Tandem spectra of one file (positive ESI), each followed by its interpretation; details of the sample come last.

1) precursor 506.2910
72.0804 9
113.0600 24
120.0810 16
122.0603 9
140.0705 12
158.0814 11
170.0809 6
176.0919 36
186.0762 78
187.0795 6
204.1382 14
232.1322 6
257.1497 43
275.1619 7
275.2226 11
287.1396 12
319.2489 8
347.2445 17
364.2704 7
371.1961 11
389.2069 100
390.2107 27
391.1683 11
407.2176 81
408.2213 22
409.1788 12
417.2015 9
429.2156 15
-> Likely formula C26H39N3O7 ([M+H]+, ion C26H40N3O7+). Estimated probability 0.98. tR 1131 s.
Fragment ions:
  m/z 429.2156 C24H31NO6+•
  m/z 417.2015 C22H29N2O6+ (C4H11NO lost)
  m/z 407.2176 C21H31N2O6+ (C5H9NO lost)
  m/z 389.2069 C21H29N2O5+
  m/z 371.1961 C21H27N2O4+
  m/z 347.2445 C18H35O6+
  m/z 319.2489 C17H35O5+
  m/z 287.1396 C16H19N2O3+
  m/z 275.2226 C15H31O4+
  m/z 275.1619 C12H23N2O5+
  m/z 257.1497 C12H21N2O4+
  m/z 232.1322 C14H18NO2+
  m/z 204.1382 C13H18NO+
  m/z 186.0762 C8H12NO4+
  m/z 176.0919 C7H14NO4+
  m/z 170.0809 C8H12NO3+
  m/z 158.0814 C7H12NO3+
  m/z 140.0705 C7H10NO2+
  m/z 122.0603 C7H8NO+
  m/z 120.0810 C8H10N+
  m/z 113.0600 C6H9O2+
  m/z 72.0804 C4H10N+

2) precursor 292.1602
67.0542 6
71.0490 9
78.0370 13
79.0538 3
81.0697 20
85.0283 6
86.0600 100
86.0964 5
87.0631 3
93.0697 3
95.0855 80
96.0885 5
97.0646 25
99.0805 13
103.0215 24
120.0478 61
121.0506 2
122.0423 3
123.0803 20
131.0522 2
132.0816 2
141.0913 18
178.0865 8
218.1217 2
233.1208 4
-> Likely formula C13H25NO4S ([M+H]+, ion C13H26NO4S+). Estimated probability 0.97. tR 1139 s.
Fragment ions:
  m/z 178.0865 C10H12NO2+
  m/z 141.0913 C8H13O2+
  m/z 123.0803 C8H11O+
  m/z 120.0478 C4H10NOS+
  m/z 103.0215 C4H7OS+
  m/z 99.0805 C6H11O+
  m/z 97.0646 C6H9O+
  m/z 95.0855 C7H11+
  m/z 86.0964 C5H12N+
  m/z 86.0600 C4H8NO+
  m/z 85.0283 C4H5O2+
  m/z 81.0697 C6H9+
  m/z 78.0370 C2H8NS+
  m/z 71.0490 C4H7O+
  m/z 67.0542 C5H7+

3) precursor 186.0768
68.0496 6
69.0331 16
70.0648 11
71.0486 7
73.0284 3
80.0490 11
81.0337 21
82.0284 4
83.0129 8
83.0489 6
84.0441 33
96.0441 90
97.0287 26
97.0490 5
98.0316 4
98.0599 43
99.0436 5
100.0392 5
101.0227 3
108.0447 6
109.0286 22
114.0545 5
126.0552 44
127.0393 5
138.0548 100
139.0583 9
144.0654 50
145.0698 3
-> Composition C8H12NO4+; not identified further. Likely class: Organooxygen compounds. Estimated probability 1.00. tR 1153 s.
Fragment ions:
  m/z 144.0654 C6H10NO3+ (C2H2O lost)
  m/z 138.0548 C7H8NO2+ (CH4O2 lost)
  m/z 127.0393 C6H7O3+ (C2H5NO lost)
  m/z 126.0552 C6H8NO2+ (C2H4O2 lost)
  m/z 114.0545 C5H8NO2+ (C3H4O2 lost)
  m/z 109.0286 C6H5O2+ (C2H7NO2 lost)
  m/z 108.0447 C6H6NO+ (C2H6O3 lost)
  m/z 100.0392 C4H6NO2+ (C4H6O2 lost)
  m/z 99.0436 C5H7O2+ (C3H5NO2 lost)
  m/z 98.0599 C5H8NO+ (C3H4O3 lost)
  m/z 97.0287 C5H5O2+ (C3H7NO2 lost)
  m/z 96.0441 C5H6NO+ (C3H6O3 lost)
  m/z 84.0441 C4H6NO+
  m/z 83.0489 C5H7O+
  m/z 83.0129 C4H3O2+
  m/z 82.0284 C4H4NO+
  m/z 81.0337 C5H5O+
  m/z 80.0490 C5H6N+
  m/z 71.0486 C4H7O+
  m/z 70.0648 C4H8N+
  m/z 69.0331 C4H5O+
  m/z 68.0496 C4H6N+

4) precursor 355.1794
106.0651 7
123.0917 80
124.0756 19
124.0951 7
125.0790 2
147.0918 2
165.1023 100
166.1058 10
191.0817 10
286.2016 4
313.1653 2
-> Likely formula C19H22N4O3 ([M+H]+, ion C19H23N4O3+). Likely class: Benzene and substituted derivatives. Estimated probability 0.95. tR 1160 s.
Fragment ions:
  m/z 191.0817 C10H11N2O2+
  m/z 165.1023 C9H13N2O+
  m/z 124.0756 C7H10NO+
  m/z 123.0917 C7H11N2+
  m/z 106.0651 C7H8N+

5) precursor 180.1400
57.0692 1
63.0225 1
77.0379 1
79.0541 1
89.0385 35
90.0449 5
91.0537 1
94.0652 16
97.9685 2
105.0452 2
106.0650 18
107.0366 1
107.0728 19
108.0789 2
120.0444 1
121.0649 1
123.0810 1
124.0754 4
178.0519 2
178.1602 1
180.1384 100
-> Composition C11H18NO+; not identified further. Estimated probability 1.00. tR 1169 s.
Fragment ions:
  m/z 180.1384 C11H18NO+ (precursor)
  m/z 124.0754 C7H10NO+ (C4H8 lost)
  m/z 107.0728 C7H9N+•
  m/z 106.0650 C7H8N+ (C4H10O lost)
  m/z 94.0652 C6H8N+ (C5H10O lost)
  m/z 91.0537 C7H7+ (C4H11NO lost)
  m/z 89.0385 C7H5+ (C4H13NO lost)

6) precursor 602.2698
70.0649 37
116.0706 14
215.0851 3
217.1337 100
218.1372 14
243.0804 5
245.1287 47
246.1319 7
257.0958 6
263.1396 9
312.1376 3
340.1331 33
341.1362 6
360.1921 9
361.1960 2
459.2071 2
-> Likely formula C29H39N5O7S ([M+H]+, ion C29H40N5O7S+). Estimated probability 0.96. tR 1179 s.
Possible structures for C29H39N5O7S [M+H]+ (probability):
  CSCCC(NC(=O)C1CCC(=O)N1)C(=O)N1CCCC1C(=O)NC(Cc1ccccc1)C(=O)N1CCCC1C(=O)O (in silico), p=0.22
  none of these, p=0.78
Fragment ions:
  m/z 340.1331 C15H22N3O4S+
  m/z 263.1396 C14H19N2O3+
  m/z 245.1287 C14H17N2O2+
  m/z 217.1337 C13H17N2O+
  m/z 116.0706 C5H10NO2+
  m/z 70.0649 C4H8N+

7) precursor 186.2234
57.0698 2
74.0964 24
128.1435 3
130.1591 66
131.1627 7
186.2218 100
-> Composition C12H28N+; not identified further. Estimated probability 0.99. tR 1183 s.
Fragment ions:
  m/z 186.2218 C12H28N+ (precursor)
  m/z 130.1591 C8H20N+ (C4H8 lost)
  m/z 128.1435 C8H18N+ (C4H10 lost)
  m/z 74.0964 C4H12N+

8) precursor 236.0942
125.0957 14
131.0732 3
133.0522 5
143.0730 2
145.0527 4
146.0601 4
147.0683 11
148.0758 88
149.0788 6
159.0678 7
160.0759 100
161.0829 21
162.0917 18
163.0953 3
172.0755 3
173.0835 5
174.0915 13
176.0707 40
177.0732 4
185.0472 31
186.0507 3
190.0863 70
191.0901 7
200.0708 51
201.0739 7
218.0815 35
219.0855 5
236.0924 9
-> Likely formula C12H13NO4 ([M+H]+, ion C12H14NO4+). Estimated probability 1.00. tR 1188 s.
Fragment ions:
  m/z 236.0924 C12H14NO4+ (precursor)
  m/z 218.0815 C12H12NO3+ (H2O lost)
  m/z 200.0708 C12H10NO2+ (2 H2O lost)
  m/z 190.0863 C11H12NO2+ (CH2O2 lost)
  m/z 185.0472 C11H7NO2+•
  m/z 176.0707 C10H10NO2+ (C2H4O2 lost)
  m/z 174.0915 C11H12NO+ (CH2O3 lost)
  m/z 162.0917 C10H12NO+ (C2H2O3 lost)
  m/z 161.0829 C10H11NO+•
  m/z 160.0759 C10H10NO+ (C2H4O3 lost)
  m/z 148.0758 C9H10NO+ (C3H4O3 lost)
  m/z 147.0683 C9H9NO+•

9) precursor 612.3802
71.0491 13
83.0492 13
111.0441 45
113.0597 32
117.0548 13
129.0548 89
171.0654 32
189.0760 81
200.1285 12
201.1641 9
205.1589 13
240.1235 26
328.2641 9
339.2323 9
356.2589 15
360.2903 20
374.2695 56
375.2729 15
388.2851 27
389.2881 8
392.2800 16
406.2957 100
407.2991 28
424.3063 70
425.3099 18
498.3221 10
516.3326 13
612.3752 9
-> Likely formula C32H53NO10 ([M+H]+, ion C32H54NO10+). Estimated probability 0.95. tR 1189 s.
Fragment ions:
  m/z 612.3752 C32H54NO10+ (precursor)
  m/z 516.3326 C30H46NO6+ (C2H8O4 lost)
  m/z 498.3221 C30H44NO5+
  m/z 424.3063 C24H42NO5+
  m/z 406.2957 C24H40NO4+
  m/z 392.2800 C23H38NO4+
  m/z 388.2851 C24H38NO3+
  m/z 374.2695 C23H36NO3+
  m/z 360.2903 C23H38NO2+
  m/z 356.2589 C23H34NO2+
  m/z 328.2641 C22H34NO+
  m/z 240.1235 C12H18NO4+
  m/z 205.1589 C14H21O+
  m/z 201.1641 C15H21+
  m/z 200.1285 C10H18NO3+
  m/z 189.0760 C8H13O5+
  m/z 171.0654 C8H11O4+
  m/z 129.0548 C6H9O3+
  m/z 117.0548 C5H9O3+
  m/z 113.0597 C6H9O2+
  m/z 111.0441 C6H7O2+
  m/z 83.0492 C5H7O+
  m/z 71.0491 C4H7O+

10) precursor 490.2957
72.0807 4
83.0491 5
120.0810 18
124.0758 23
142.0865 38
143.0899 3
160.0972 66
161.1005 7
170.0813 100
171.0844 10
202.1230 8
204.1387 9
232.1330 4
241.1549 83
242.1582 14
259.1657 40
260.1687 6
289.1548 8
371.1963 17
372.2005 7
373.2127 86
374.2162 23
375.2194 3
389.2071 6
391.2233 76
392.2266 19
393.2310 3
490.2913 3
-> Likely formula C26H39N3O6 ([M+H]+, ion C26H40N3O6+). Estimated probability 0.97. tR 1193 s.
Possible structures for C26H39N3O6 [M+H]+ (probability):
  CC(C)CC(=O)NC(Cc1ccccc1)C(=O)OC(CC(=O)O)C1CCCN1C(=O)C(N)C(C)C, p=0.31
  CCC(C)C(=O)NC(Cc1ccccc1)C(=O)OC(CC(=O)O)C1CCCN1C(=O)C(N)C(C)C (in silico), p=0.09
  none of these, p=0.60
Fragment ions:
  m/z 490.2913 C26H40N3O6+ (precursor)
  m/z 391.2233 C21H31N2O5+ (C5H9NO lost)
  m/z 389.2071 C21H29N2O5+
  m/z 373.2127 C21H29N2O4+
  m/z 371.1963 C21H27N2O4+
  m/z 289.1548 C16H21N2O3+
  m/z 259.1657 C12H23N2O4+
  m/z 241.1549 C12H21N2O3+
  m/z 204.1387 C13H18NO+
  m/z 202.1230 C13H16NO+
  m/z 170.0813 C8H12NO3+
  m/z 160.0972 C7H14NO3+
  m/z 142.0865 C7H12NO2+
  m/z 124.0758 C7H10NO+
  m/z 120.0810 C8H10N+
  m/z 83.0491 C5H7O+
  m/z 72.0807 C4H10N+

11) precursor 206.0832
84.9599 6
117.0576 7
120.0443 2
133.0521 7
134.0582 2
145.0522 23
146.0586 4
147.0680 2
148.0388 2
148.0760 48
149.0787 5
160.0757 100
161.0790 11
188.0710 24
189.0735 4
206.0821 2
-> Likely formula C11H11NO3 ([M+H]+, ion C11H12NO3+). Estimated probability 1.00. tR 1199 s.
Fragment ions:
  m/z 206.0821 C11H12NO3+ (precursor)
  m/z 188.0710 C11H10NO2+ (H2O lost)
  m/z 160.0757 C10H10NO+ (CH2O2 lost)
  m/z 148.0760 C9H10NO+ (C2H2O2 lost)
  m/z 145.0522 C9H7NO+•

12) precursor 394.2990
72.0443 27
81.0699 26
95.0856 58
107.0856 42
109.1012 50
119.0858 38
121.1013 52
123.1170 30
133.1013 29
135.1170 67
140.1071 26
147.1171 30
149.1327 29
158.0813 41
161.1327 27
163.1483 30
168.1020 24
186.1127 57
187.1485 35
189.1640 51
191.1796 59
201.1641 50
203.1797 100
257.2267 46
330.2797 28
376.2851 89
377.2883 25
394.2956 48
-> Composition C23H40NO4+; not identified further. Estimated probability 1.00. tR 1206 s.
Fragment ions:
  m/z 394.2956 C23H40NO4+ (precursor)
  m/z 376.2851 C23H38NO3+ (H2O lost)
  m/z 330.2797 C22H36NO+ (CH2O2 + H2O lost)
  m/z 257.2267 C19H29+
  m/z 203.1797 C15H23+
  m/z 201.1641 C15H21+
  m/z 191.1796 C14H23+
  m/z 189.1640 C14H21+
  m/z 187.1485 C14H19+
  m/z 186.1127 C9H16NO3+
  m/z 168.1020 C9H14NO2+
  m/z 163.1483 C12H19+
  m/z 161.1327 C12H17+
  m/z 158.0813 C7H12NO3+
  m/z 149.1327 C11H17+
  m/z 147.1171 C11H15+
  m/z 140.1071 C8H14NO+
  m/z 135.1170 C10H15+
  m/z 133.1013 C10H13+
  m/z 123.1170 C9H15+
  m/z 121.1013 C9H13+
  m/z 119.0858 C9H11+
  m/z 109.1012 C8H13+
  m/z 107.0856 C8H11+
  m/z 95.0856 C7H11+
  m/z 81.0699 C6H9+
  m/z 72.0443 C3H6NO+

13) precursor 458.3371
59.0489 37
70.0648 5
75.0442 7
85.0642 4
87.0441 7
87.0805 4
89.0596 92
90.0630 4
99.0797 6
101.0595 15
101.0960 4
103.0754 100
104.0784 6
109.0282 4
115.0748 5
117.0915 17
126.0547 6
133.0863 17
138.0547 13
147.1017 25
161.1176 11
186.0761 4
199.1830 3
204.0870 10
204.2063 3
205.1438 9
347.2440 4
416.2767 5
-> Likely formula C21H44O9 ([M+NH4]+, ion C21H48NO9+). Likely class: Organooxygen compounds. Estimated probability 0.93. tR 1209 s.
Possible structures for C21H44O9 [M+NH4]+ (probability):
  CCCCOCCOCCOCCOCCOCCOCCOCCOCCOC, p=0.17
  none of these, p=0.83
Fragment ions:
  m/z 347.2440 C18H35O6+
  m/z 205.1438 C10H21O4+
  m/z 204.0870 C8H14NO5+
  m/z 161.1176 C8H17O3+
  m/z 147.1017 C7H15O3+
  m/z 133.0863 C6H13O3+
  m/z 117.0915 C6H13O2+
  m/z 115.0748 C6H11O2+
  m/z 109.0282 C6H5O2+
  m/z 103.0754 C5H11O2+
  m/z 101.0960 C6H13O+
  m/z 101.0595 C5H9O2+
  m/z 99.0797 C6H11O+
  m/z 89.0596 C4H9O2+
  m/z 87.0441 C4H7O2+
  m/z 85.0642 C5H9O+
  m/z 75.0442 C3H7O2+
  m/z 59.0489 C3H7O+

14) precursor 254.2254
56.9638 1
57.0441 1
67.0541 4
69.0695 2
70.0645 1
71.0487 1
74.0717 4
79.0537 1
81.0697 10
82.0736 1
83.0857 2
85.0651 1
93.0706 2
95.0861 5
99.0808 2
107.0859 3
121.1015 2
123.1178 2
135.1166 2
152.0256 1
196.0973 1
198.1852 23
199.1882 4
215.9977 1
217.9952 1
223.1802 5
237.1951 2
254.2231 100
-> Level 4: C14H27N3O | [M+H]+. tR 1220 s.
Fragment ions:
  m/z 254.2231 C14H28N3O+ (precursor)
  m/z 237.1951 C14H25N2O+ (NH3 lost)
  m/z 223.1802 C13H23N2O+ (CH5N lost)
  m/z 198.1852 C12H24NO+ (C2H4N2 lost)
  m/z 135.1166 C10H15+
  m/z 123.1178 C9H15+
  m/z 121.1015 C9H13+
  m/z 107.0859 C8H11+
  m/z 99.0808 C6H11O+
  m/z 95.0861 C7H11+
  m/z 93.0706 C7H9+
  m/z 85.0651 C5H9O+
  m/z 83.0857 C6H11+
  m/z 81.0697 C6H9+
  m/z 79.0537 C6H7+
  m/z 71.0487 C4H7O+
  m/z 69.0695 C5H9+
  m/z 67.0541 C5H7+
  m/z 57.0441 C2H5N2+

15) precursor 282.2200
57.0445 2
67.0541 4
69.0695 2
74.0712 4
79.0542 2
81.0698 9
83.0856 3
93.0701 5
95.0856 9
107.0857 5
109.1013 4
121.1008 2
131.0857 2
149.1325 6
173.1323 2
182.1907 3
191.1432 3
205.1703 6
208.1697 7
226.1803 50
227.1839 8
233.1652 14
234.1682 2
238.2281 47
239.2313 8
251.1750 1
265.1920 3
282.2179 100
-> Tentative composition C15H28N3O2+. Estimated probability 0.77. tR 1237 s.
Fragment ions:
  m/z 282.2179 C15H28N3O2+ (precursor)
  m/z 265.1920 C15H25N2O2+ (NH3 lost)
  m/z 238.2281 C14H28N3+ (CO2 lost)
  m/z 233.1652 C14H21N2O+ (CH7NO lost)
  m/z 226.1803 C13H24NO2+ (C2H4N2 lost)
  m/z 208.1697 C13H22NO+ (C2H6N2O lost)
  m/z 205.1703 C13H21N2+ (C2H7NO2 lost)
  m/z 191.1432 C13H19O+ (C2H9N3O lost)
  m/z 182.1907 C12H24N+
  m/z 173.1323 C13H17+
  m/z 149.1325 C11H17+
  m/z 121.1008 C9H13+
  m/z 109.1013 C8H13+
  m/z 107.0857 C8H11+
  m/z 95.0856 C7H11+
  m/z 93.0701 C7H9+
  m/z 83.0856 C6H11+
  m/z 81.0698 C6H9+
  m/z 79.0542 C6H7+
  m/z 67.0541 C5H7+
  m/z 57.0445 C2H5N2+

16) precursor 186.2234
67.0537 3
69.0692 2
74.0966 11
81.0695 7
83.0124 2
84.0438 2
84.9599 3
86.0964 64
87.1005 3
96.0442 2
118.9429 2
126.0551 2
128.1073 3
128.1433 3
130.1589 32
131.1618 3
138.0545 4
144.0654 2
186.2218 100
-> Composition C12H28N+; not identified further. Estimated probability 1.00. tR 1238 s.
Fragment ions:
  m/z 186.2218 C12H28N+ (precursor)
  m/z 130.1589 C8H20N+ (C4H8 lost)
  m/z 128.1433 C8H18N+ (C4H10 lost)
  m/z 86.0964 C5H12N+
  m/z 74.0966 C4H12N+

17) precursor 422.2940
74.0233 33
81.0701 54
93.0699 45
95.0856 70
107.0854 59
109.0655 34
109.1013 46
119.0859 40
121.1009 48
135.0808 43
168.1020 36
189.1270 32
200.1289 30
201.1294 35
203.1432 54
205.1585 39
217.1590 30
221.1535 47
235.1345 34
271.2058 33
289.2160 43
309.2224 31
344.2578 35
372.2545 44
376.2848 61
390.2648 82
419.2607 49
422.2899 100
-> Likely formula C24H39NO5 ([M+H]+, ion C24H40NO5+). Estimated probability 0.84. tR 1247 s.
Fragment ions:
  m/z 422.2899 C24H40NO5+ (precursor)
  m/z 390.2648 C23H36NO4+ (CH4O lost)
  m/z 376.2848 C23H38NO3+ (CH2O2 lost)
  m/z 372.2545 C23H34NO3+ (CH6O2 lost)
  m/z 344.2578 C22H34NO2+ (C2H6O3 lost)
  m/z 309.2224 C22H29O+
  m/z 289.2160 C19H29O2+
  m/z 271.2058 C19H27O+
  m/z 235.1345 C14H19O3+
  m/z 221.1535 C14H21O2+
  m/z 217.1590 C15H21O+
  m/z 205.1585 C14H21O+
  m/z 203.1432 C14H19O+
  m/z 200.1289 C10H18NO3+
  m/z 189.1270 C13H17O+
  m/z 168.1020 C9H14NO2+
  m/z 135.0808 C9H11O+
  m/z 121.1009 C9H13+
  m/z 119.0859 C9H11+
  m/z 109.1013 C8H13+
  m/z 109.0655 C7H9O+
  m/z 107.0854 C8H11+
  m/z 95.0856 C7H11+
  m/z 93.0699 C7H9+
  m/z 81.0701 C6H9+
  m/z 74.0233 C2H4NO2+

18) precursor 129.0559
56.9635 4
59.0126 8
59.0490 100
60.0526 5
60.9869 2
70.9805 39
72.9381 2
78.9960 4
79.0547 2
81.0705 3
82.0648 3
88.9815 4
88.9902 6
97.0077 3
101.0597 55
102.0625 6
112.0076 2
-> Composition C6H9O3+; not identified further. Estimated probability 1.00. tR 1249 s.
Fragment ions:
  m/z 101.0597 C5H9O2+ (CO lost)
  m/z 59.0490 C3H7O+ (C3H2O2 lost)
  m/z 59.0126 C2H3O2+ (C4H6O lost)

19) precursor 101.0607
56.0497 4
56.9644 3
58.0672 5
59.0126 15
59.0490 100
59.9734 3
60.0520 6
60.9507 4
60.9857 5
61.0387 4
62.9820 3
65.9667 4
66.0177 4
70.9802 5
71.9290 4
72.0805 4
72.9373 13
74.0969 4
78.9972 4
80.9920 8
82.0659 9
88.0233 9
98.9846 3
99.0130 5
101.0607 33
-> Likely formula C5H8O2 ([M+H]+, ion C5H9O2+). Estimated probability 0.91. tR 1254 s.
Possible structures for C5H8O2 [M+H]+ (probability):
  CCC(=O)C(C)=O, p=0.14
  Allyl acetate, C=CCOC(C)=O, p=0.07
  2,2-dimethyl-4-methylidene-1,3-dioxetane, C=C1OC(C)(C)O1, p=0.06
  none of these, p=0.73
Fragment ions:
  m/z 101.0607 C5H9O2+ (precursor)
  m/z 59.0490 C3H7O+ (C2H2O lost)
  m/z 59.0126 C2H3O2+ (C3H6 lost)

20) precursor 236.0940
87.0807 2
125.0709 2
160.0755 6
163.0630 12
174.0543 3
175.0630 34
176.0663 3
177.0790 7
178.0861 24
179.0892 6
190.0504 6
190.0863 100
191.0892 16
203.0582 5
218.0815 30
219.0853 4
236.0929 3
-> Likely formula C12H13NO4 ([M+H]+, ion C12H14NO4+). Estimated probability 1.00. tR 1261 s.
Fragment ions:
  m/z 236.0929 C12H14NO4+ (precursor)
  m/z 218.0815 C12H12NO3+ (H2O lost)
  m/z 190.0863 C11H12NO2+ (CH2O2 lost)
  m/z 190.0504 C10H8NO3+ (C2H6O lost)
  m/z 178.0861 C10H12NO2+ (C2H2O2 lost)
  m/z 175.0630 C10H9NO2+•
  m/z 163.0630 C9H9NO2+•
  m/z 160.0755 C10H10NO+ (C2H4O3 lost)

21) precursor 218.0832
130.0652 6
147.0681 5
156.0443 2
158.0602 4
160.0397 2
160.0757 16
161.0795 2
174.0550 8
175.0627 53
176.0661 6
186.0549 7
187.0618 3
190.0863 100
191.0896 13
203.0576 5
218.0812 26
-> Composition C12H12NO3+; not identified further. Estimated probability 0.99. tR 1265 s.
Fragment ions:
  m/z 218.0812 C12H12NO3+ (precursor)
  m/z 190.0863 C11H12NO2+ (CO lost)
  m/z 186.0549 C11H8NO2+ (CH4O lost)
  m/z 175.0627 C10H9NO2+•
  m/z 174.0550 C10H8NO2+ (C2H4O lost)
  m/z 160.0757 C10H10NO+ (C2H2O2 lost)
  m/z 130.0652 C9H8N+ (C3H4O3 lost)

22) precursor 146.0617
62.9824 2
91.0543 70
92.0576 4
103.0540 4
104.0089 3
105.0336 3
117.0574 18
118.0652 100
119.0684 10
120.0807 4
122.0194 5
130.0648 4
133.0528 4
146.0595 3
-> Composition C9H8NO+; not identified further. Estimated probability 1.00. tR 1270 s.
Fragment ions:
  m/z 146.0595 C9H8NO+ (precursor)
  m/z 118.0652 C8H8N+ (CO lost)
  m/z 117.0574 C8H7N+•
  m/z 103.0540 C8H7+ (HNCO lost)
  m/z 91.0543 C7H7+ (C2HNO lost)

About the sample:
Species: Nocardia
Acquired on: maXis
Preparation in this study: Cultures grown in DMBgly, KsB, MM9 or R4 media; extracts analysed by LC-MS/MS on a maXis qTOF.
Strain: IFM0406
Medium: MM9
Title: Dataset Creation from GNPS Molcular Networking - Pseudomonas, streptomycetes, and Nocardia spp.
